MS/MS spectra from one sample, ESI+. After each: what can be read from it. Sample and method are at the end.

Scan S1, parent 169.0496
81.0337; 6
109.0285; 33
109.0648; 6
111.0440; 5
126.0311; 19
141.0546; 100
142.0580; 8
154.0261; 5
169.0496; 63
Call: Likely formula C8H8O4 ([M+H]+, ion C8H9O4+). Elutes at 1.6 min.
Structure candidates for C8H8O4 [M+H]+, most likely first: 2,6-Dimethoxyquinone, COC1=CC(=O)C=C(OC)C1=O: 0.30; 2,5-Dimethoxy-1,4-benzoquinone, COC1=CC(=O)C(OC)=CC1=O: 0.17; 4,5-dimethoxycyclohexa-3,5-diene-1,2-dione, COC1=CC(=O)C(=O)C=C1OC: 0.09; 3,5-dimethoxycyclohexa-3,5-diene-1,2-dione, COC1=CC(=O)C(=O)C(OC)=C1: 0.05; not listed: 0.39
Annotated peaks: m/z 81.0337 C5H5O+; m/z 109.0285 C6H5O2+; m/z 111.0440 C6H7O2+; m/z 126.0311 C6H6O3+•; m/z 141.0546 C7H9O3+; m/z 169.0496 C8H9O4+ (precursor)

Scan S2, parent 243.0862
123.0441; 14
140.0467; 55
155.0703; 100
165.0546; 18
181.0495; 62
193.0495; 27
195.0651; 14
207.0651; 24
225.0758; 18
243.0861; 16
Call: Likely formula C11H14O6 ([M+H]+, ion C11H15O6+). Likely class: Organooxygen compounds. Elutes at 1.4 min.
Structure candidates for C11H14O6 [M+H]+, most likely first: 2,3-dihydroxy-1-(4-hydroxy-3,5-dimethoxyphenyl)propan-1-one, COc1cc(C(=O)C(O)CO)cc(OC)c1O: 0.48; methyl 2-hydroxy-2-(4-hydroxy-3,5-dimethoxyphenyl)acetate, COC(=O)C(O)c1cc(OC)c(O)c(OC)c1: 0.04; not listed: 0.48
Annotated peaks: m/z 123.0441 C7H7O2+; m/z 140.0467 C7H8O3+•; m/z 155.0703 C8H11O3+; m/z 165.0546 C9H9O3+; m/z 181.0495 C9H9O4+; m/z 193.0495 C10H9O4+; m/z 195.0651 C10H11O4+; m/z 207.0651 C11H11O4+; m/z 225.0758 C11H13O5+; m/z 243.0861 C11H15O6+ (precursor)

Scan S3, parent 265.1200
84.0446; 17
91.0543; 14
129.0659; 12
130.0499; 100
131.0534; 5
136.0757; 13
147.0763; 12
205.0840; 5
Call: C13H16N2O4, seen as [M+H]+. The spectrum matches Phenylacetylglutamine, NC(=O)CCC(NC(=O)Cc1ccccc1)C(=O)O (MSI level 2). (Organic acids and derivatives > Carboxylic acids and derivatives). Elutes at 1.6 min.
Annotated peaks: m/z 84.0446 C4H6NO+; m/z 91.0543 C7H7+ benzyl/tropylium; m/z 129.0659 C5H9N2O2+; m/z 130.0499 C5H8NO3+ (piece *C(CCC(N)=O)C(=O)O); m/z 136.0757 C8H10NO+ (piece *NC(=O)Cc1ccccc1); m/z 147.0763 C5H11N2O3+ (piece *NC(CCC(N)=O)C(=O)O)

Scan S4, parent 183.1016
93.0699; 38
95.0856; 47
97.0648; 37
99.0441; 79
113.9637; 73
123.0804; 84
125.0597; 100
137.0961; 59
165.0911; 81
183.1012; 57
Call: The ion is C10H15O3+. Elutes at 1.6 min.
Annotated peaks: m/z 93.0699 C7H9+; m/z 95.0856 C7H11+; m/z 97.0648 C6H9O+; m/z 99.0441 C5H7O2+; m/z 123.0804 C8H11O+; m/z 125.0597 C7H9O2+; m/z 137.0961 C9H13O+; m/z 165.0911 C10H13O2+; m/z 183.1012 C10H15O3+ (precursor)

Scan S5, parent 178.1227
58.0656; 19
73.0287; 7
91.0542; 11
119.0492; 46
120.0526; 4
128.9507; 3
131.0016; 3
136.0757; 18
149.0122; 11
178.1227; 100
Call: The ion is C11H16NO+. Elutes at 1.4 min.
Structure candidates, most likely first: Deterenol, CC(C)NCC(O)c1ccc(O)cc1 as [M+H-H2O]+: 0.16; trimethyl(phenacyl)azanium, C[N+](C)(C)CC(=O)c1ccccc1 as [M]+: 0.09; not listed: 0.75
Annotated peaks: m/z 58.0656 C3H8N+; m/z 91.0542 C7H7+; m/z 119.0492 C8H7O+; m/z 136.0757 C8H10NO+; m/z 178.1227 C11H16NO+ (precursor)

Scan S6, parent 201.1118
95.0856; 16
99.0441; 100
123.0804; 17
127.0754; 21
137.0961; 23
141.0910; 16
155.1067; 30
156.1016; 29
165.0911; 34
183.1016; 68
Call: The ion is C10H17O4+. Elutes at 1.5 min.
Annotated peaks: m/z 95.0856 C7H11+; m/z 99.0441 C5H7O2+; m/z 123.0804 C8H11O+; m/z 127.0754 C7H11O2+; m/z 137.0961 C9H13O+; m/z 141.0910 C8H13O2+; m/z 155.1067 C9H15O2+; m/z 165.0911 C10H13O2+; m/z 183.1016 C10H15O3+

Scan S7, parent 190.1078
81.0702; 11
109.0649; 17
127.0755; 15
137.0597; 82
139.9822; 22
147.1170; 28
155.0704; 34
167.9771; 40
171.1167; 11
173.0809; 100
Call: Likely formula C8H12O4 ([M+NH4]+, ion C8H16NO4+). Elutes at 1.3 min.
Annotated peaks: m/z 81.0702 C6H9+; m/z 109.0649 C7H9O+; m/z 127.0755 C7H11O2+; m/z 137.0597 C8H9O2+; m/z 155.0704 C8H11O3+; m/z 173.0809 C8H13O4+

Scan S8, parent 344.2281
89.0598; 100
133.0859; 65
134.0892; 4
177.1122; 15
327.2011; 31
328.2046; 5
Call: heptaethylene glycol, OCCOCCOCCOCCOCCOCCOCCO; C14H30O8, [M+NH4]+. No standard was run. Elutes at 1.7 min.
Structure candidates for C14H30O8 [M+NH4]+, most likely first: heptaethylene glycol, OCCOCCOCCOCCOCCOCCOCCO: 0.96; not listed: 0.04
Annotated peaks: m/z 89.0598 C4H9O2+ (piece *CCOCCO); m/z 133.0859 C6H13O3+ (piece *CCOCCOCCO); m/z 177.1122 C8H17O4+ (piece *CCOCCOCCOCCO); m/z 327.2011 C14H31O8+

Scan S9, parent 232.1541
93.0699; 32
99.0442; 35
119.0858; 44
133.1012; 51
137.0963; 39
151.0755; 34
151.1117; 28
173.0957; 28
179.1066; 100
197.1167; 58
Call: Likely formula C11H18O4 ([M+NH4]+, ion C11H22NO4+). Elutes at 1.7 min.
Annotated peaks: m/z 93.0699 C7H9+; m/z 99.0442 C5H7O2+; m/z 119.0858 C9H11+; m/z 133.1012 C10H13+; m/z 137.0963 C9H13O+; m/z 151.0755 C9H11O2+; m/z 151.1117 C10H15O+; m/z 179.1066 C11H15O2+; m/z 197.1167 C11H17O3+

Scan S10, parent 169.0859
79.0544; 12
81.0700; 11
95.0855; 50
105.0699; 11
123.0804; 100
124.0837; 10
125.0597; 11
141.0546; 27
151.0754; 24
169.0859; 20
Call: Level 3: related to the [M+H]+ ion of Terrein, CCCC1CC(=O)C(=O)C1=O, with +CH2 (+14.0157 Da). So [M+H]+ of C9H12O3. Treat the relationship as a lead only. Elutes at 1.8 min.
Annotated peaks: m/z 79.0544 C6H7+; m/z 81.0700 C6H9+; m/z 95.0855 C7H11+; m/z 105.0699 C8H9+; m/z 123.0804 C8H11O+; m/z 125.0597 C7H9O2+; m/z 151.0754 C9H11O2+; m/z 169.0859 C9H13O3+ (precursor)

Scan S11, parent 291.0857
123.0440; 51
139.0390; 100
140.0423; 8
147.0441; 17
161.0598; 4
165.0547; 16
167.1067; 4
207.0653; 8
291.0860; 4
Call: [M+H]+, C15H14O6, Oc1cc(O)c2c(c1)OC(c1ccc(O)c(O)c1)C(O)C2, epicatechin [level 2] The isomer 3`,4,4`,5,7-Pentahydroxyflavan (Oc1cc(O)c2c(c1)OC(c1ccc(O)c(O)c1)CC2O) fits about as well. Belongs to Flavonoids. Elutes at 1.5 min.
Annotated peaks: m/z 123.0440 C7H7O2+; m/z 139.0390 C7H7O3+; m/z 147.0441 C9H7O2+; m/z 161.0598 C10H9O2+; m/z 165.0547 C9H9O3+; m/z 207.0653 C11H11O4+; m/z 291.0860 C15H15O6+ (precursor)

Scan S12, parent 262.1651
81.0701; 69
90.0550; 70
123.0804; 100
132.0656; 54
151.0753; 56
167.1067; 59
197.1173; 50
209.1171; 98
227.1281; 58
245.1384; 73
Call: The ion is C12H24NO5+. Elutes at 1.8 min.
Annotated peaks: m/z 81.0701 C6H9+; m/z 123.0804 C8H11O+; m/z 151.0753 C9H11O2+; m/z 167.1067 C10H15O2+; m/z 197.1173 C11H17O3+; m/z 209.1171 C12H17O3+; m/z 227.1281 C12H19O4+; m/z 245.1384 C12H21O5+

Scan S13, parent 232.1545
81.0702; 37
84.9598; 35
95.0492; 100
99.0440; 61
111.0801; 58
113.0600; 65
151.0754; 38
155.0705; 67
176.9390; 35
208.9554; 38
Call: The ion is C11H22NO4+. Elutes at 1.3 min.
Annotated peaks: m/z 81.0702 C6H9+; m/z 95.0492 C6H7O+; m/z 99.0440 C5H7O2+; m/z 111.0801 C7H11O+; m/z 113.0600 C6H9O2+; m/z 151.0754 C9H11O2+; m/z 155.0705 C8H11O3+

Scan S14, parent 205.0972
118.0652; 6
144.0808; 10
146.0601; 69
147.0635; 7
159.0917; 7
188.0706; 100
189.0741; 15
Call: [M+H]+ of Tryptophan (C11H12N2O2); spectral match. NC(Cc1c[nH]c2ccccc12)C(=O)O The spectrum does not separate it from O=C(O)CNCc1c[nH]c2ccccc12. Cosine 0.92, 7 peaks. Elutes at 1.1 min.
Annotated peaks: m/z 118.0652 C8H8N+; m/z 144.0808 C10H10N+; m/z 146.0601 C9H8NO+; m/z 159.0917 C10H11N2+; m/z 188.0706 C11H10NO2+

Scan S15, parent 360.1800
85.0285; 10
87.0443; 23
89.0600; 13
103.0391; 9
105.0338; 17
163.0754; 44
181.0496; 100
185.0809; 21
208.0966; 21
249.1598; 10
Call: The ion is C20H26NO5+. Elutes at 1.7 min.
Annotated peaks: m/z 85.0285 C4H5O2+; m/z 87.0443 C4H7O2+; m/z 103.0391 C4H7O3+; m/z 105.0338 C7H5O+; m/z 163.0754 C10H11O2+; m/z 181.0496 C9H9O4+; m/z 185.0809 C9H13O4+; m/z 208.0966 C11H14NO3+

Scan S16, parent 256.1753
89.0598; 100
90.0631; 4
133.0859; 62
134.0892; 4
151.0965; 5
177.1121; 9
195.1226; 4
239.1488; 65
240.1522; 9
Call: pentaethylene glycol, OCCOCCOCCOCCOCCO; C10H22O6, [M+NH4]+. No standard was run. Elutes at 1.2 min.
Structure candidates for C10H22O6 [M+NH4]+, most likely first: pentaethylene glycol, OCCOCCOCCOCCOCCO: 0.91; not listed: 0.09
Annotated peaks: m/z 89.0598 C4H9O2+ (piece *CCOCCO); m/z 133.0859 C6H13O3+ (piece *CCOCCOCCO); m/z 151.0965 C6H15O4+ (piece *OCCOCCOCCO); m/z 177.1121 C8H17O4+ (piece *CCOCCOCCOCCO); m/z 195.1226 C8H19O5+ (piece *OCCOCCOCCOCCO); m/z 239.1488 C10H23O6+

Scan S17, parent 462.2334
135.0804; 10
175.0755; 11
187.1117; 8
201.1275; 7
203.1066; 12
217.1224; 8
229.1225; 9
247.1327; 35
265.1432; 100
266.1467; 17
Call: Likely formula C21H32O10 ([M+NH4]+, ion C21H36NO10+). Likely class: Prenol lipids. Elutes at 1.6 min.
Structure candidates for C21H32O10 [M+NH4]+, most likely first: dihydrophaseic acid 4-O-glucoside, CC(C=CC1(O)C2(C)COC1(C)CC(OC1OC(CO)C(O)C(O)C1O)C2)=CC(=O)O: 0.28; CC1C2(OC3OC(CO)C(O)C(O)C3O)CC34CC(=O)OC3(CC(O)C4C)C1(C)CO2: 0.05; not listed: 0.67
Annotated peaks: m/z 135.0804 C9H11O+; m/z 175.0755 C11H11O2+; m/z 187.1117 C13H15O+; m/z 201.1275 C14H17O+; m/z 203.1066 C13H15O2+; m/z 217.1224 C14H17O2+; m/z 229.1225 C15H17O2+; m/z 247.1327 C15H19O3+; m/z 265.1432 C15H21O4+

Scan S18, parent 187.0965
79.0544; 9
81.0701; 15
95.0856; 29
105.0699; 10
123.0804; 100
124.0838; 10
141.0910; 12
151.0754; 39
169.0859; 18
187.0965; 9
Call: The ion is C9H15O4+. Elutes at 1.7 min.
Annotated peaks: m/z 79.0544 C6H7+; m/z 81.0701 C6H9+; m/z 95.0856 C7H11+; m/z 105.0699 C8H9+; m/z 123.0804 C8H11O+; m/z 141.0910 C8H13O2+; m/z 151.0754 C9H11O2+; m/z 169.0859 C9H13O3+; m/z 187.0965 C9H15O4+ (precursor)

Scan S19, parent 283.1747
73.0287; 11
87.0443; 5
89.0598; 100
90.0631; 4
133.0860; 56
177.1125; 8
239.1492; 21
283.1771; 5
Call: Putatively Hexaethylene glycol (C12H26O7, [M+H]+): OCCOCCOCCOCCOCCOCCO. (Organic oxygen compounds > Organooxygen compounds). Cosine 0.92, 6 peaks. Elutes at 0.9 min.
Annotated peaks: m/z 87.0443 C4H7O2+; m/z 89.0598 C4H9O2+ (piece *CCOCCO); m/z 133.0860 C6H13O3+ (piece *CCOCCOCCO); m/z 177.1125 C8H17O4+ (piece *CCOCCOCCOCCO); m/z 239.1492 C10H23O6+; m/z 283.1771 C12H27O7+ (precursor)

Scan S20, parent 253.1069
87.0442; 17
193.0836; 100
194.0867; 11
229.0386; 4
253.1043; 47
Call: Not annotated. Elutes at 1.4 min.

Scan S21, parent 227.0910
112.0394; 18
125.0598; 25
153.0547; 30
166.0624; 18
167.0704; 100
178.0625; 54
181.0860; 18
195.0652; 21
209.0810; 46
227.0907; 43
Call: The ion is C11H15O5+. Possibly formed in the source. Elutes at 1.7 min.
Annotated peaks: m/z 125.0598 C7H9O2+; m/z 153.0547 C8H9O3+; m/z 166.0624 C9H10O3+•; m/z 167.0704 C9H11O3+; m/z 178.0625 C10H10O3+•; m/z 181.0860 C10H13O3+; m/z 195.0652 C10H11O4+; m/z 209.0810 C11H13O4+; m/z 227.0907 C11H15O5+ (precursor)

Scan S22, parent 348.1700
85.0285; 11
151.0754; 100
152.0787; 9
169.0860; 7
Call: No annotation. Elutes at 1.1 min.

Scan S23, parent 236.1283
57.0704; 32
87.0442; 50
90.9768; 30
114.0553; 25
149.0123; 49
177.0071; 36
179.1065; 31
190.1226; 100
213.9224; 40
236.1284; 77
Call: Likely formula C13H17NO3 ([M+H]+, ion C13H18NO3+). Elutes at 1.2 min.
Annotated peaks: m/z 57.0704 C4H9+; m/z 87.0442 C4H7O2+; m/z 114.0553 C5H8NO2+; m/z 179.1065 C11H15O2+; m/z 190.1226 C12H16NO+; m/z 236.1284 C13H18NO3+ (precursor)

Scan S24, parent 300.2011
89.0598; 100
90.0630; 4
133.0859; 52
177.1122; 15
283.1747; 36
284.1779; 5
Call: Hexaethylene glycol, OCCOCCOCCOCCOCCOCCO; C12H26O7, [M+NH4]+. No standard was run. Likely class: Organooxygen compounds. Elutes at 1.5 min.
Structure candidates for C12H26O7 [M+NH4]+, most likely first: Hexaethylene glycol, OCCOCCOCCOCCOCCOCCO: 0.94; not listed: 0.06
Annotated peaks: m/z 89.0598 C4H9O2+ (piece *CCOCCO); m/z 133.0859 C6H13O3+ (piece *CCOCCOCCO); m/z 283.1747 C12H27O7+

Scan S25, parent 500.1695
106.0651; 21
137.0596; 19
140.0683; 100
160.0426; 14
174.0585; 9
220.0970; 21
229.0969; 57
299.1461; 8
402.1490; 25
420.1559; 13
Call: Not annotated. Elutes at 1.6 min.

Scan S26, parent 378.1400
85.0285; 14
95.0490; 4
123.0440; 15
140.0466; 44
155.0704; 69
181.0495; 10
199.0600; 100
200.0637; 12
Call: [M+NH4]+ of C15H20O10: Glucosyringic acid, COc1cc(C(=O)O)cc(OC)c1OC1OC(CO)C(O)C(O)C1O, or an isomer much like it. Likely class: Tannins. Elutes at 1.0 min.
Structure candidates for C15H20O10 [M+NH4]+, most likely first: Glucosyringic acid, COc1cc(C(=O)O)cc(OC)c1OC1OC(CO)C(O)C(O)C1O: 0.40; Benzoic acid + 1O, 2MeO, O-Hex, COc1cc(C(=O)OC2OC(CO)C(O)C(O)C2O)cc(OC)c1O: 0.12; not listed: 0.48
Annotated peaks: m/z 85.0285 C4H5O2+; m/z 95.0490 C6H7O+; m/z 123.0440 C7H7O2+; m/z 140.0466 C7H8O3+•; m/z 155.0704 C8H11O3+; m/z 181.0495 C9H9O4+; m/z 199.0600 C9H11O5+

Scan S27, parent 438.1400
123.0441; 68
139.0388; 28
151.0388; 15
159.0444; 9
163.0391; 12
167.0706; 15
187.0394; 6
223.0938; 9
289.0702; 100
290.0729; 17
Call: Likely formula C20H20O10 ([M+NH4]+, ion C20H24NO10+). Likely class: Flavonoids. Elutes at 1.5 min.
Annotated peaks: m/z 123.0441 C7H7O2+; m/z 139.0388 C7H7O3+; m/z 151.0388 C8H7O3+; m/z 159.0444 C10H7O2+; m/z 163.0391 C9H7O3+; m/z 167.0706 C9H11O3+; m/z 187.0394 C11H7O3+; m/z 289.0702 C15H13O6+

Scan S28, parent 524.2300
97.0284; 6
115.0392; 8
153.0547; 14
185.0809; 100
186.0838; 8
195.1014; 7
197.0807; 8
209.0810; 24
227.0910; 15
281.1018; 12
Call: Likely formula C22H34O13 ([M+NH4]+, ion C22H38NO13+). Likely class: Organooxygen compounds. Elutes at 1.7 min.
Annotated peaks: m/z 97.0284 C5H5O2+; m/z 115.0392 C5H7O3+; m/z 153.0547 C8H9O3+; m/z 185.0809 C9H13O4+; m/z 195.1014 C11H15O3+; m/z 197.0807 C10H13O4+; m/z 209.0810 C11H13O4+; m/z 227.0910 C11H15O5+; m/z 281.1018 C14H17O6+

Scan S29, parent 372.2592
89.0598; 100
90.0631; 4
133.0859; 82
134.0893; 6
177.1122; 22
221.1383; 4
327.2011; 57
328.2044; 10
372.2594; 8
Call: Likely formula C16H34O8 ([M+NH4]+, ion C16H38NO8+). Likely class: Organooxygen compounds. Elutes at 1.7 min.
Structure candidates for C16H34O8 [M+NH4]+, most likely first: CCOCCOCCOCCOCCOCCOCCOCCO: 0.20; not listed: 0.80
Annotated peaks: m/z 89.0598 C4H9O2+; m/z 133.0859 C6H13O3+; m/z 177.1122 C8H17O4+; m/z 327.2011 C14H31O8+; m/z 372.2594 C16H38NO8+ (precursor)

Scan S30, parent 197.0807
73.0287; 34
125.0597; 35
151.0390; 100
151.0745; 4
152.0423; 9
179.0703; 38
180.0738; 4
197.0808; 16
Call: The ion is C10H13O4+. Likely class: Organooxygen compounds. Elutes at 1.7 min.
Annotated peaks: m/z 73.0287 C3H5O2+; m/z 125.0597 C7H9O2+; m/z 151.0390 C8H7O3+; m/z 151.0745 C9H11O2+; m/z 179.0703 C10H11O3+; m/z 197.0808 C10H13O4+ (precursor)

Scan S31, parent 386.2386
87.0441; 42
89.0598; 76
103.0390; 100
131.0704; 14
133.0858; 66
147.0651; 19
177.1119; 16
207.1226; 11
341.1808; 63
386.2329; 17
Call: Likely formula C16H32O9 ([M+NH4]+, ion C16H36NO9+). Elutes at 1.7 min.
Structure candidates for C16H32O9 [M+NH4]+, most likely first: CCOC(=O)COCCOCCOCCOCCOCCOCCO: 0.14; not listed: 0.86
Annotated peaks: m/z 87.0441 C4H7O2+; m/z 89.0598 C4H9O2+; m/z 103.0390 C4H7O3+; m/z 131.0704 C6H11O3+; m/z 133.0858 C6H13O3+; m/z 147.0651 C6H11O4+; m/z 177.1119 C8H17O4+; m/z 207.1226 C9H19O5+; m/z 341.1808 C14H29O9+

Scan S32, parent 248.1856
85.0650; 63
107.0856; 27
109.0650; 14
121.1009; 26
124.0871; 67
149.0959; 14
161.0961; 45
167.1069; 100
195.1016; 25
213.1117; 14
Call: Likely formula C12H22O4 ([M+NH4]+, ion C12H26NO4+). Elutes at 1.3 min.
Annotated peaks: m/z 85.0650 C5H9O+; m/z 107.0856 C8H11+; m/z 109.0650 C7H9O+; m/z 121.1009 C9H13+; m/z 149.0959 C10H13O+; m/z 167.1069 C10H15O2+

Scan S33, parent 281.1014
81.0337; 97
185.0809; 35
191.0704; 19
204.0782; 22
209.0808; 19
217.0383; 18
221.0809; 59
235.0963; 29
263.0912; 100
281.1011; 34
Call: The ion is C14H17O6+. Elutes at 1.7 min.
Annotated peaks: m/z 81.0337 C5H5O+; m/z 185.0809 C9H13O4+; m/z 191.0704 C11H11O3+; m/z 204.0782 C12H12O3+•; m/z 209.0808 C11H13O4+; m/z 221.0809 C12H13O4+; m/z 235.0963 C13H15O4+; m/z 263.0912 C14H15O5+; m/z 281.1011 C14H17O6+ (precursor)

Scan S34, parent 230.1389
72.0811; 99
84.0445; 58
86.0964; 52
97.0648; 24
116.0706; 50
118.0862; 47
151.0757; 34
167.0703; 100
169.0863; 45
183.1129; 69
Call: Likely formula C11H19NO4 ([M+H]+, ion C11H20NO4+). Likely class: Carboxylic acids and derivatives. Elutes at 1.0 min.
Structure candidates for C11H19NO4 [M+H]+, most likely first: 3-methyl-2-(5-oxohexanoylamino)butanoic acid, CC(=O)CCCC(=O)NC(C(=O)O)C(C)C: 0.11; not listed: 0.89
Annotated peaks: m/z 72.0811 C4H10N+; m/z 84.0445 C4H6NO+; m/z 86.0964 C5H12N+; m/z 97.0648 C6H9O+; m/z 116.0706 C5H10NO2+; m/z 118.0862 C5H12NO2+; m/z 151.0757 C9H11O2+; m/z 167.0703 C9H11O3+; m/z 169.0863 C9H13O3+

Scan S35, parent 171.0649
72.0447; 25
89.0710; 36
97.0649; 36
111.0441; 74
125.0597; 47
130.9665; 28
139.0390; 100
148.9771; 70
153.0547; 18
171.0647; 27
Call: Likely formula C8H10O4 ([M+H]+, ion C8H11O4+). Elutes at 1.0 min.
Annotated peaks: m/z 97.0649 C6H9O+; m/z 111.0441 C6H7O2+; m/z 125.0597 C7H9O2+; m/z 139.0390 C7H7O3+; m/z 153.0547 C8H9O3+; m/z 171.0647 C8H11O4+ (precursor)

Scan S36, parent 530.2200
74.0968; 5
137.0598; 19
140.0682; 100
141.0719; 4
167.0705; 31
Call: Unassigned. Elutes at 1.0 min.

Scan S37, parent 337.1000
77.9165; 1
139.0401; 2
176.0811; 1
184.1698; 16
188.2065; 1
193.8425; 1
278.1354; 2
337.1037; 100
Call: Unknown. Elutes at 1.5 min.

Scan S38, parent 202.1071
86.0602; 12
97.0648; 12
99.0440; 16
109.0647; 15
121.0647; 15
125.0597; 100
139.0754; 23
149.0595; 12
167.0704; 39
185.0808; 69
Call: The ion is C9H16NO4+. Elutes at 1.0 min.
Annotated peaks: m/z 97.0648 C6H9O+; m/z 99.0440 C5H7O2+; m/z 109.0647 C7H9O+; m/z 121.0647 C8H9O+; m/z 125.0597 C7H9O2+; m/z 139.0754 C8H11O2+; m/z 149.0595 C9H9O2+; m/z 167.0704 C9H11O3+; m/z 185.0808 C9H13O4+

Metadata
Organism or sample type: Homo sapiens
Instrument: Q Exactive
Study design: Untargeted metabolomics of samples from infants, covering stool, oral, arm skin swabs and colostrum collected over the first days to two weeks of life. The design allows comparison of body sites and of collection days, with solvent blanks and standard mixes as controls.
Material: feces
Method: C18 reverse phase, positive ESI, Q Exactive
Time: day 4
Extract: ethanol-water (9:1)
Keywords: SEED, untargeted metabolomics, fecal
